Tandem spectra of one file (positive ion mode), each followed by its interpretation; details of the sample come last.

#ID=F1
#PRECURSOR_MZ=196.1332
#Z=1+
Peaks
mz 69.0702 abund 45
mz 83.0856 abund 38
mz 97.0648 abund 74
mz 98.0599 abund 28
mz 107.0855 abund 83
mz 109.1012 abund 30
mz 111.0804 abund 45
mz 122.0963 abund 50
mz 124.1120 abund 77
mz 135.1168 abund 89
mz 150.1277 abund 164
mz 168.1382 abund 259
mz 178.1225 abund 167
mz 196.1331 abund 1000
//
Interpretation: Ion formula C11H18NO2+; adduct and structure open. Eluted at 2.5 min.
Fragment ions: 196.1331 C11H18NO2+ (precursor) | 178.1225 C11H16NO+ (H2O lost) | 168.1382 C10H18NO+ (CO lost) | 150.1277 C10H16N+ (CH2O2 lost) | 135.1168 C10H15+ (CH3NO2 lost) | 124.1120 C8H14N+ (C3H4O2 lost) | 122.0963 C8H12N+ (C3H6O2 lost) | 111.0804 C7H11O+ (C4H7NO lost) | 109.1012 C8H13+ (C3H5NO2 lost) | 107.0855 C8H11+ (C3H7NO2 lost) | 98.0599 C5H8NO+ (C6H10O lost) | 97.0648 C6H9O+ (C5H9NO lost) | 83.0856 C6H11+ | 69.0702 C5H9+

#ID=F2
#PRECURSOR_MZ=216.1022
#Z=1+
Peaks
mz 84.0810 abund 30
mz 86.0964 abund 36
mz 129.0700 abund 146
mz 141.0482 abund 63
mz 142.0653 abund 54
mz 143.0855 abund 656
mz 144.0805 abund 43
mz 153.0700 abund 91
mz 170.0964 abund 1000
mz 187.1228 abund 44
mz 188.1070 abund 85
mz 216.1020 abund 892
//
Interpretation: Likely formula C13H13NO2 ([M+H]+, ion C13H14NO2+). Eluted at 2.5 min.
Fragment ions: 216.1020 C13H14NO2+ (precursor) | 188.1070 C12H14NO+ (CO lost) | 170.0964 C12H12N+ (CH2O2 lost) | 153.0700 C12H9+ (CH5NO2 lost) | 144.0805 C10H10N+ (C3H4O2 lost) | 143.0855 C11H11+ (C2H3NO2 lost) | 142.0653 C10H8N+ (C3H6O2 lost) | 129.0700 C10H9+ (C3H5NO2 lost)

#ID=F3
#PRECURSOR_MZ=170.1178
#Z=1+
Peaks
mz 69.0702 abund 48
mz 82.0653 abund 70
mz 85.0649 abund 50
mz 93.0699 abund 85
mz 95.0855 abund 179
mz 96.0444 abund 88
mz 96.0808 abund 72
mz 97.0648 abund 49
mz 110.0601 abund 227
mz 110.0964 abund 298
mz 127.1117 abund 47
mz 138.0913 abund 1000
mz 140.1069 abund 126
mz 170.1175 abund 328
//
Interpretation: Ion formula C9H16NO2+; adduct and structure open. Eluted at 2.5 min.
Fragment ions: 170.1175 C9H16NO2+ (precursor) | 140.1069 C8H14NO+ (CH2O lost) | 138.0913 C8H12NO+ (CH4O lost) | 127.1117 C8H15O+ (HNCO lost) | 110.0964 C7H12N+ (C2H4O2 lost) | 110.0601 C6H8NO+ (C3H8O lost) | 97.0648 C6H9O+ (C3H7NO lost) | 96.0808 C6H10N+ (C3H6O2 lost) | 96.0444 C5H6NO+ (C4H10O lost) | 95.0855 C7H11+ (C2H5NO2 lost) | 93.0699 C7H9+ (C2H7NO2 lost) | 85.0649 C5H9O+ (C4H7NO lost) | 82.0653 C5H8N+ (C4H8O2 lost) | 69.0702 C5H9+

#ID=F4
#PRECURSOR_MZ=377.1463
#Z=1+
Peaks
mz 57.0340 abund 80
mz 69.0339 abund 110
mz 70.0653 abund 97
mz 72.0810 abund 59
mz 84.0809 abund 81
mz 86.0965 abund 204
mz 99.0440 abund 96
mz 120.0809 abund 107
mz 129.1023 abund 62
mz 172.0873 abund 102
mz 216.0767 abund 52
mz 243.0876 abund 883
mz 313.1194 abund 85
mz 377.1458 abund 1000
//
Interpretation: [M+H]+ of C17H20N4O6. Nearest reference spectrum Riboflavin, Cc1cc2nc3c(=O)[nH]c(=O)nc-3n(CC(O)C(O)C(O)CO)c2cc1C; the fit is partial, so an isomer is as likely. (Organoheterocyclic compounds / Pteridines and derivatives). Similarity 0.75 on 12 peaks. Eluted at 2.5 min.
Fragment ions: 377.1458 C17H21N4O6+ (precursor) | 243.0876 C12H11N4O2+ | 216.0767 C11H10N3O2+ | 172.0873 C10H10N3+ | 99.0440 C5H7O2+ | 69.0339 C4H5O+ | 57.0340 C3H5O+

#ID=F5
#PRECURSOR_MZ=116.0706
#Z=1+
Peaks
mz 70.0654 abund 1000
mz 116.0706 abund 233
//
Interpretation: Likely formula C5H9NO2 ([M+H]+, ion C5H10NO2+). Class: Carboxylic acids and derivatives. Eluted at 2.5 min.
Structure candidates for C5H9NO2 [M+H]+, most likely first: Proline, O=C(O)C1CCCN1, p=0.32 | Allylglycine, C=CCC(N)C(=O)O, p=0.05 | other, p=0.63
Fragment ions: 116.0706 C5H10NO2+ (precursor) | 70.0654 C4H8N+ (CH2O2 lost)

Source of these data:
Source given for the study: environmental samples
Instrument: Q Exactive
Method: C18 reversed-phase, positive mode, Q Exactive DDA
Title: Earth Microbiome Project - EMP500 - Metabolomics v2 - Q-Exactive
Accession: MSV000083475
